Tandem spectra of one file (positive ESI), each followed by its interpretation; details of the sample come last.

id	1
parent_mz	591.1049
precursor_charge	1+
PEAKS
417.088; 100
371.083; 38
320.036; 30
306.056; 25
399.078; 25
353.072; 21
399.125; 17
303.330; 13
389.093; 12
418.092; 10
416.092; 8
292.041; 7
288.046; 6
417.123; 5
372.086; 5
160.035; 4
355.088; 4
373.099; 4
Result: Not annotated. RT = 172 s

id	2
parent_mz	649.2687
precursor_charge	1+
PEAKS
401.178; 100
70.066; 48 <C4H8N+>
249.098; 44
212.103; 26 <C9H14N3O3+>
221.103; 22
155.082; 22 <C7H11N2O2+>
269.124; 22
402.181; 19
649.269; 18 <precursor>
304.125; 17
133.061; 12 <C4H9N2O3+>
229.093; 12
247.104; 11 <C8H15N4O5+>
326.146; 9
403.173; 8
190.082; 8 <C6H12N3O4+>
172.072; 7 <C6H10N3O3+>
127.087; 6 <C6H11N2O+>
Result: C26H37N10O10+; most likely C26H36N10O10 as [M+H]+. No structure assigned. Class: Polypeptides. Confidence 0.97. RT = 115 s.
Possible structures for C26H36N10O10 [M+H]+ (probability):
  O=C(O)CNC(=O)CNC(=O)CNC(=O)CNC(=O)CNC(=O)C1CCCN1C(=O)C(Cc1cnc[nH]1)NC(=O)C1CCC(=O)N1 (in silico) (0.14)
  none of these (0.86)

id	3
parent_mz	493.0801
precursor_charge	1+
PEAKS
493.080; 100 <precursor>
319.064; 72 <C10H16NaO10+>
403.085; 30 <C14H20NaO12+ (C2H2O4 lost)>
215.016; 25 <C6H8NaO7+>
169.047; 14 <C6H10NaO4+>
301.053; 10 <C10H14NaO9+>
475.070; 8 <C16H20NaO15+ (H2O lost)>
433.059; 8 <C14H18NaO14+ (C2H4O2 lost)>
239.053; 8 <C9H12NaO6+>
211.058; 5 <C8H12NaO5+>
431.080; 5 <C15H20NaO13+ (CH2O3 lost)>
229.068; 5 <C8H14NaO6+>
389.069; 5 <C13H18NaO12+>
320.067; 4
129.018; 4 <C5H5O4+>
447.075; 4 <C15H20NaO14+ (CH2O2 lost)>
87.045; 4 <C4H7O2+>
169.011; 3 <C5H6NaO5+>
Result: C16H22NaO16+; most likely C16H22O16 as [M+Na]+. No structure assigned. Class: Carboxylic acids and derivatives. Confidence 0.99. RT = 131 s.
Possible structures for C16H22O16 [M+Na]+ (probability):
  O=C(O)CC(O)(CC(=O)OCC(O)C(O)COC(=O)CC(O)(CC(=O)O)C(=O)O)C(=O)O (in silico) (0.18)
  O=C(O)CC(O)(CC(=O)OCC(O)C(CO)OC(=O)CC(O)(CC(=O)O)C(=O)O)C(=O)O (in silico) (0.03)
  none of these (0.79)

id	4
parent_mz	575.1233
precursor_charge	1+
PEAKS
110.072; 100 <C5H8N3+>
336.130; 23
364.125; 23
575.123; 10 <precursor>
349.064; 9
318.120; 8
217.069; 5
156.077; 5
111.075; 5
382.136; 4
365.129; 4
346.115; 3
331.053; 3
337.134; 3
557.112; 3
225.098; 3
217.082; 3
217.083; 3
Result: Formula only (level 4): C26H16F2N8O6, [M+H]+. RT = 191 s

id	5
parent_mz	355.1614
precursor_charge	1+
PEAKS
116.071; 100 <C5H10NO2+>
129.066; 33 <C5H9N2O2+>
84.045; 28 <C4H6NO+>
91.058; 17
70.066; 15 <C4H8N+>
285.010; 9
240.098; 9 <C10H14N3O4+>
212.103; 9 <C9H14N3O3+>
227.103; 8 <C10H15N2O4+>
195.077; 8 <C9H11N2O3+>
73.047; 5
117.074; 4
Result: C15H23N4O6+; most likely C15H22N4O6 as [M+H]+. No structure assigned. Confidence 0.99. RT = 163 s.
Possible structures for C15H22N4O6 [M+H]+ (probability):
  NC(=O)CCC(NC(=O)C1CCC(=O)N1)C(=O)N1CCCC1C(=O)O (in silico) (0.11)
  none of these (0.89)

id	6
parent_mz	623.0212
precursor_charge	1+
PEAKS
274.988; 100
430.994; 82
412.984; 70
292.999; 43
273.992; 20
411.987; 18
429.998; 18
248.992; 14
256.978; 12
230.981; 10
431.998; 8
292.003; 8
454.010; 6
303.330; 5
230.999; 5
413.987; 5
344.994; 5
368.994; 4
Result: Unassigned. RT = 126 s

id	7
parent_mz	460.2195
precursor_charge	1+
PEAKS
129.102; 100 <C6H13N2O+>
221.092; 36 <C11H13N2O3+>
175.087; 32 <C10H11N2O+>
240.134; 23 <C11H18N3O3+>
84.081; 19 <C5H10N+>
203.082; 12 <C11H11N2O2+>
222.124; 10 <C11H16N3O2+>
159.092; 10 <C10H11N2+>
130.106; 5
204.066; 4 <C11H10NO3+>
460.219; 4 <precursor>
110.072; 4
70.066; 4
158.060; 3
139.087; 3
222.096; 3
84.045; 2
130.065; 2
Result: Ion formula C22H30N5O6+; adduct and structure open. Class: Carboxylic acids and derivatives. Confidence 0.92. RT = 187 s

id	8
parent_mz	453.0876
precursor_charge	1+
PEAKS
129.018; 100 <C5H5O4+>
69.034; 95 <C4H5O+>
87.045; 58 <C4H7O2+>
243.050; 39 <C10H11O7+>
215.055; 34 <C9H11O6+>
261.061; 28 <C10H13O8+>
157.013; 26 <C6H5O5+>
197.045; 21 <C9H9O5+>
155.034; 20 <C7H7O4+>
115.039; 19 <C5H7O3+>
147.029; 18 <C5H7O5+>
139.003; 17
105.055; 9 <C4H9O3+>
111.008; 9 <C5H3O3+>
225.040; 7 <C10H9O6+>
233.066; 6 <C9H13O7+>
218.832; 4
199.060; 4
Result: C16H21O15+; most likely C16H20O15 as [M+H]+. No structure assigned. Confidence 0.81. RT = 128 s

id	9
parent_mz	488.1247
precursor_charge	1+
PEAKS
261.061; 100 <C10H13O8+>
129.018; 78 <C5H5O4+>
243.050; 77 <C10H11O7+>
74.097; 74
215.055; 53 <C9H11O6+>
87.045; 52 <C4H7O2+>
69.034; 49 <C4H5O+>
147.029; 34 <C5H7O5+>
157.013; 20 <C6H5O5+>
105.055; 20 <C4H9O3+>
233.066; 14 <C9H13O7+>
279.071; 12 <C10H15O9+>
175.024; 12 <C6H7O6+>
219.080; 11
197.045; 11 <C9H9O5+>
115.039; 9 <C5H7O3+>
219.082; 9
155.034; 9 <C7H7O4+>
Result: Ion formula C16H26NO16+; adduct and structure open. Class: Carboxylic acids and derivatives. Confidence 0.99. RT = 126 s

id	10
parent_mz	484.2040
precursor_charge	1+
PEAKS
245.113; 100 <C10H17N2O5+>
70.066; 78 <C4H8N+>
129.066; 11 <C5H9N2O2+>
246.117; 10
84.045; 9 <C4H6NO+>
240.098; 5 <C10H14N3O4+>
212.103; 4
195.077; 3
227.103; 3
148.061; 3
292.129; 2
219.089; 2
Result: Ion formula C20H30N5O9+; adduct and structure open. Class: Polypeptides. Confidence 1.00. RT = 156 s

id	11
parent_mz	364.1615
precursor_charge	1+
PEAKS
221.103; 100 <C10H13N4O2+ from *C(Cc1cnc[nH]1)NC(=O)C1CCC(=O)N1>
249.098; 84 <C11H13N4O3+>
116.071; 20 <C5H10NO2+>
110.072; 18 <C5H8N3+ histidine immonium>
176.082; 14 <C9H10N3O+>
222.107; 10
250.102; 9
364.162; 8 <precursor>
267.109; 8 <C11H15N4O4+ (C5H7NO lost)>
166.061; 7 <C7H8N3O2+>
204.077; 7 <C10H10N3O2+>
70.066; 6 <C4H8N+ pyrrolinium (proline/pyrrolidine immonium)>
Result: Pglu-his-pro, C16H21N5O5, [M+H]+, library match (level 2). SMILES C1CCC(C(=O)O)N1C(=O)C(Cc1cnc[nH]1)NC(=O)C1CCC(=O)N1. Compound class: Organic Polymers > Polypeptides. RT = 128 s

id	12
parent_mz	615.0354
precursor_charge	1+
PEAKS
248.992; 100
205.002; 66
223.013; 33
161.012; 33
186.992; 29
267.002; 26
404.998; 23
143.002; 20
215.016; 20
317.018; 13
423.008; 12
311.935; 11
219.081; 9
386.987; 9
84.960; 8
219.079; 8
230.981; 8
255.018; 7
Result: Not annotated. RT = 118 s

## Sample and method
Source: Vipera
MS platform: Q Exactive HF
Preparation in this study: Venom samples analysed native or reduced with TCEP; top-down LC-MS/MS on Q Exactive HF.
Material: venom
Treatment: native (not reduced)
Study: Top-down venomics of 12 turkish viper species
